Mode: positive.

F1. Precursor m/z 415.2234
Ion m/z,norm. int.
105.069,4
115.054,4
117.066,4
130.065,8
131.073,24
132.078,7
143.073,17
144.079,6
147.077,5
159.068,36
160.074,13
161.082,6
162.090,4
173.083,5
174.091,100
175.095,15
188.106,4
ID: Level 2: Methyle reserpate | C23H30N2O5 | [M+H]+ | COC(=O)C1C2CC3c4[nH]c5cc(OC)ccc5c4CCN3CC2CC(O)C1OC. (Alkaloids and derivatives / Yohimbine alkaloids).
Assigned peaks: 105.069 C8H9+; 115.054 C9H7+; 117.066 C4H9N2O2+; 130.065 C9H8N+ indolylmethyl (quinolinium); 147.077 C5H11N2O3+; 161.082 C7H13O4+; 162.090 C10H12NO+; 174.091 C11H12NO+; 188.106 C12H14NO+

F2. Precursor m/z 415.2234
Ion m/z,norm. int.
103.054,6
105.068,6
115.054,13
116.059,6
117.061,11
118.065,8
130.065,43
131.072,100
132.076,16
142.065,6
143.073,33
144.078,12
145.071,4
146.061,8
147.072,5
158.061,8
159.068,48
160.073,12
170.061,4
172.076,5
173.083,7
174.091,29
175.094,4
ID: Neutral formula C23H30N2O5 ([M+H]+); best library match Methyle reserpate, SMILES COC(=O)C1C2CC3c4[nH]c5cc(OC)ccc5c4CCN3CC2CC(O)C1OC. (Yohimbine alkaloids).
Assigned peaks: 103.054 C8H7+; 115.054 C9H7+; 118.065 C8H8N+; 130.065 C9H8N+ indolylmethyl (quinolinium); 142.065 C10H8N+; 146.061 C9H8NO+; 158.061 C10H8NO+; 170.061 C11H8NO+; 172.076 C11H10NO+; 174.091 C11H12NO+

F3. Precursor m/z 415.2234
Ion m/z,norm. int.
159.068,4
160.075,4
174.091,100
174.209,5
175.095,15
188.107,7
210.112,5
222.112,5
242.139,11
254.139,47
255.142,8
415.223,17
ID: C23H30N2O5, seen as [M+H]+. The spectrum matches Methyle reserpate, COc1ccc2c3c([nH]c2c1)C1CC2C(CC(O)C(OC)C2C(=O)OC)CN1CC3 (MSI level 2). Belongs to Yohimbine alkaloids.
Assigned peaks: 160.075 C10H10NO+; 174.091 C11H12NO+; 188.107 C12H14NO+; 210.112 C11H16NO3+; 222.112 C12H16NO3+; 242.139 C12H20NO4+; 254.139 C13H20NO4+; 415.223 precursor

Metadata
Material: standard: Methyle%20reserpate
Extract: methanol
Method: Agilent 6530 ESI-Q-TOF positive mode, C18, MS/MS 30/50/70 eV
Run type: standard
Title: MetaboLights MTBLS142 - GNPS Collected tandem mass spectrometry data on monoterpene indole alkaloids from natural product chemistry research
Accession: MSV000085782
